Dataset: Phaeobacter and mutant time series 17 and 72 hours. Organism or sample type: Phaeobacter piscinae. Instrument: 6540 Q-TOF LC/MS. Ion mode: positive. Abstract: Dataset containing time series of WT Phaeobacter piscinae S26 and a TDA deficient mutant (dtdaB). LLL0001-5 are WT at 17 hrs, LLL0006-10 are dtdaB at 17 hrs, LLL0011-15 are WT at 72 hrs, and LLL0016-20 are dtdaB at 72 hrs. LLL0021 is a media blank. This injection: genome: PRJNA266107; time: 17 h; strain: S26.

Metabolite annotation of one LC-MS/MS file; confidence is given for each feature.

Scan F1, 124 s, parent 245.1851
41.039,406 <C3H5+>
42.034,21
44.049,760 <C2H6N+>
57.057,130
58.066,75 <C3H8N+>
69.070,745 <C5H9+>
79.949,31
86.096,1000 <C5H12N+>
93.054,56 <C3H9O3+>
124.991,30
155.871,32
Call: Ion C12H25N2O3+, likely [M+H]+ of C12H24N2O3; structure open. Likely class: Carboxylic acids and derivatives. Estimated probability 0.99.

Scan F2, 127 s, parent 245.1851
40.970,78
41.038,225 <C3H5+>
42.983,20
44.049,738 <C2H6N+>
56.049,77 <C3H6N+>
57.057,174
58.064,23
67.054,55 <C5H7+>
69.070,1000 <C5H9+>
86.096,879 <C5H12N+>
123.028,32
124.918,64
Call: Ion C12H25N2O3+, likely [M+H]+ of C12H24N2O3; structure open. Estimated probability 0.99.

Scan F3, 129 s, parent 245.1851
41.038,272 <C3H5+>
43.054,176 <C3H7+>
44.049,486 <C2H6N+>
57.057,77
67.054,98 <C5H7+>
69.070,715 <C5H9+>
70.980,34
72.937,56
74.928,24
84.961,13
86.096,1000 <C5H12N+>
86.952,39
156.995,22
Call: Ion C12H25N2O3+, likely [M+H]+ of C12H24N2O3; structure open. Likely class: Carboxylic acids and derivatives. Estimated probability 0.99.

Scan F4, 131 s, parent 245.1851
41.037,196 <C3H5+>
43.053,224 <C3H7+>
44.049,924 <C2H6N+>
56.048,46 <C3H6N+>
57.058,30
58.990,73
65.023,45 <CH5O3+>
69.069,1000 <C5H9+>
86.096,416 <C5H12N+>
86.117,18
126.931,23
159.015,47
176.958,78
Call: Ion C12H25N2O3+, likely [M+H]+ of C12H24N2O3; structure open. Estimated probability 0.98.

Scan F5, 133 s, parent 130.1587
41.038,1000 <C3H5+>
44.966,14
55.054,146 <C4H7+>
55.934,229
57.069,67 <C4H9+>
59.930,82
60.984,122
Call: The ion is C8H20N+. Likely class: Organonitrogen compounds. Estimated probability 0.98.

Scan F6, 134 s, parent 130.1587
41.038,1000 <C3H5+>
43.984,111
44.049,26
56.051,25
Call: The ion is C8H20N+. Estimated probability 1.00.

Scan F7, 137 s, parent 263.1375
44.019,26
55.054,297 <C4H7+>
72.081,260 <C4H10N+>
73.041,42 <C2H5N2O+>
77.039,328 <C6H5+>
79.058,24
84.080,141 <C5H10N+>
84.960,106
85.040,504 <C3H5N2O+>
91.054,512 <C7H7+>
94.064,113 <C6H8N+>
100.079,61
107.049,1000 <C7H7O+>
113.033,34
119.047,147
122.057,83
127.055,108 <C10H7+>
130.062,76
133.066,129
134.061,92 <C8H8NO+>
146.063,60
190.122,114 <C12H16NO+>
Call: Ion C14H19N2O3+, likely [M+H]+ of C14H18N2O3; structure open. Estimated probability 0.90.

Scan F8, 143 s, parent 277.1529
72.043,167
73.040,126 <C2H5N2O+>
79.055,26 <C6H7+>
84.960,82
86.096,465 <C5H12N+>
91.055,94 <C7H7+>
107.050,532 <C7H7O+>
114.092,25
133.066,23
136.076,1000 <C8H10NO+>
149.986,58
153.995,51
171.114,150 <C8H15N2O2+>
194.937,240
195.877,60
204.138,113 <C13H18NO+>
205.143,40
232.133,85 <C14H18NO2+>
Call: C15H20N2O3, [M+H]+: Cyclo(Tyr-Leu) or an isomer (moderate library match). c1(O)ccc(CC2NC(=O)C(CC(C)C)NC2=O)cc1

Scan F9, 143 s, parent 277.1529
49.986,110
60.047,24
69.070,74
72.044,286 <C3H6NO+>
79.054,136 <C6H7+>
84.960,269
86.095,77
91.055,271 <C7H7+>
107.050,1000 <C7H7O+>
119.049,257 <C8H7O+>
120.079,54
122.060,106 <C7H8NO+>
122.975,56
127.055,86
129.878,114
136.075,161 <C8H10NO+>
144.081,54
157.940,59
160.076,45
199.983,24
Call: Formula C15H20N2O3, ion [M+H]+. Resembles Cyclo(Tyr-Leu) (CC(C)CC1NC(=O)C(Cc2ccc(O)cc2)NC1=O) but not peak for peak; possibly an isomer.

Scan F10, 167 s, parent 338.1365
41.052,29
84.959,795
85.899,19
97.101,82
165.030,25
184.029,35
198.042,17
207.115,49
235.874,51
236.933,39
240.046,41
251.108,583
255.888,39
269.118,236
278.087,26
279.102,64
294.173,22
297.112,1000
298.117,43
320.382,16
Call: No annotation.

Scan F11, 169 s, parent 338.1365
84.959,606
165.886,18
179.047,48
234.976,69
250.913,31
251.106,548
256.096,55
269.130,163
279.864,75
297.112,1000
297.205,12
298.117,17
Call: Not annotated.

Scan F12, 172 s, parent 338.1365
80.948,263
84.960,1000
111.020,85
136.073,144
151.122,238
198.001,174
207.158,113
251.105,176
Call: No confident match or formula.

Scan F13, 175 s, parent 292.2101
44.049,229 <C2H6N+>
57.034,20
60.045,14
68.964,16
71.048,12
85.029,10
94.064,14
127.038,35
130.160,59 <C8H20N+>
142.159,164 <C9H20N+>
156.173,21
158.085,13
168.173,22
172.168,32
192.940,19
200.164,28
212.167,19
214.180,33
220.171,11
256.191,116 <C14H26NO3+>
274.201,1000 <C14H28NO4+>
Call: Ion C14H30NO5+, likely [M+H]+ of C14H29NO5; structure open. Likely class: Organooxygen compounds. Estimated probability 0.99.

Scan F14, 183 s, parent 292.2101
44.049,114 <C2H6N+>
55.054,177 <C4H7+>
58.962,74
74.060,60 <C3H8NO+>
84.960,40
85.030,105
131.163,57
142.060,49
142.159,104 <C9H20N+>
170.156,73
207.983,60
208.102,21
209.965,54
247.144,50
256.190,456 <C14H26NO3+>
272.821,28
274.119,42
274.201,1000 <C14H28NO4+>
275.201,33
Call: Ion C14H30NO5+, likely [M+H]+ of C14H29NO5; structure open. Likely class: Organooxygen compounds. Estimated probability 0.94.

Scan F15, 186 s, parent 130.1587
41.038,72 <C3H5+>
43.054,503 <C3H7+>
57.070,1000 <C4H9+>
71.085,544 <C5H11+>
130.159,392 <C8H20N+ precursor>
Call: The ion is C8H20N+. Estimated probability 1.00.

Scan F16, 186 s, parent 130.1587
41.038,358 <C3H5+>
43.054,1000 <C3H7+>
55.054,18
57.070,534 <C4H9+>
71.085,53 <C5H11+>
Call: The ion is C8H20N+. Likely class: Organonitrogen compounds. Estimated probability 1.00.

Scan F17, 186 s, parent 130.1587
41.038,1000 <C3H5+>
43.054,478 <C3H7+>
55.054,46 <C4H7+>
57.070,38
Call: The ion is C8H20N+. Likely class: Organonitrogen compounds. Estimated probability 1.00.

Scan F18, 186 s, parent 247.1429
42.032,196
44.013,224 <CH2NO+>
55.054,271 <C4H7+>
57.044,160 <C2H5N2+>
77.038,112 <C6H5+>
103.054,1000 <C8H7+>
105.070,201 <C8H9+>
113.033,142
119.074,258 <C8H9N+•>
120.079,572 <C8H10N+>
144.081,198 <C10H10N+>
Call: Best ion formula, uncertain: C14H19N2O2+. Estimated probability 0.74.

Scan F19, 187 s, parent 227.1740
44.049,37
58.030,24
69.070,90 <C5H9+>
71.085,19
72.043,15
84.080,43 <C5H10N+>
85.944,14
86.096,1000 <C5H12N+>
109.066,19
112.111,22
113.036,19
114.091,164 <C6H12NO+>
125.108,17
126.088,36
154.159,481 <C10H20N+>
155.164,17
166.996,12
170.106,20
181.171,21
182.154,59 <C11H20NO+>
199.177,27
227.175,10 <C12H23N2O2+ precursor>
Call: The ion is C12H23N2O2+. Estimated probability 1.00.

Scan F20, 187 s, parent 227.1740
41.038,673 <C3H5+>
43.053,168 <C3H7+>
44.049,520 <C2H6N+>
56.048,28
57.057,105
58.065,35
66.045,29
69.070,1000 <C5H9+>
70.064,59 <C4H8N+>
72.045,74 <C3H6NO+>
81.056,89
81.071,50
85.040,76 <C3H5N2O+>
86.096,780 <C5H12N+>
101.023,67
106.952,38
110.097,36
113.025,52
114.092,102 <C6H12NO+>
115.054,59 <C9H7+>
145.014,34
154.156,65
Call: Ion C12H23N2O2+, likely [M+H]+ of C12H22N2O2; structure open. Estimated probability 0.97.
Chance of each structure for C12H22N2O2 [M+H]+: Cyclo(L-leucyl-leucyl), CC(C)CC1NC(=O)C(CC(C)C)NC1=O: 15% | Cyclo-(Leu-Ile), CCC(C)C1N=C(O)C(CC(C)C)N=C1O: 10% | not listed: 75%

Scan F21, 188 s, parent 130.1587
41.038,72 <C3H5+>
43.054,513 <C3H7+>
57.070,1000 <C4H9+>
71.086,528 <C5H11+>
130.159,404 <C8H20N+ precursor>
Call: The ion is C8H20N+. Estimated probability 1.00.

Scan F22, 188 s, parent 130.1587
41.038,350 <C3H5+>
43.054,1000 <C3H7+>
55.054,12
57.070,544 <C4H9+>
71.085,55 <C5H11+>
Call: The ion is C8H20N+. Estimated probability 1.00.

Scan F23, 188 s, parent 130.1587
41.038,1000 <C3H5+>
43.054,503 <C3H7+>
55.054,36
57.070,22
Call: The ion is C8H20N+. Likely class: Organonitrogen compounds. Estimated probability 1.00.

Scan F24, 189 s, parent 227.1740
44.050,10
69.070,33 <C5H9+>
71.086,9
72.043,7
86.096,439 <C5H12N+>
90.975,7
114.092,41
114.129,5
130.160,5
154.159,119 <C10H20N+>
171.112,21 <C8H15N2O2+>
182.154,96 <C11H20NO+>
199.181,244 <C11H23N2O+>
227.175,1000 <C12H23N2O2+ precursor>
Call: The ion is C12H23N2O2+. Estimated probability 1.00.

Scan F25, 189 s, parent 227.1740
41.038,1000 <C3H5+>
42.034,48 <C2H4N+>
43.054,231 <C3H7+>
44.049,323 <C2H6N+>
57.056,19
57.070,53 <C4H9+>
58.029,37
69.070,504 <C5H9+>
72.045,79 <C3H6NO+>
72.081,35
84.976,22
85.040,92 <C3H5N2O+>
86.097,667 <C5H12N+>
98.096,36
101.023,19
110.097,53 <C7H12N+>
113.035,86 <C4H5N2O2+>
114.042,48
122.095,36
152.110,47
Call: Ion C12H23N2O2+, likely [M+H]+ of C12H22N2O2; structure open. Estimated probability 0.99.
Chance of each structure for C12H22N2O2 [M+H]+: Cyclo(L-leucyl-leucyl), CC(C)CC1NC(=O)C(CC(C)C)NC1=O: 15% | Cyclo-(Leu-Ile), CCC(C)C1N=C(O)C(CC(C)C)N=C1O: 10% | not listed: 75%
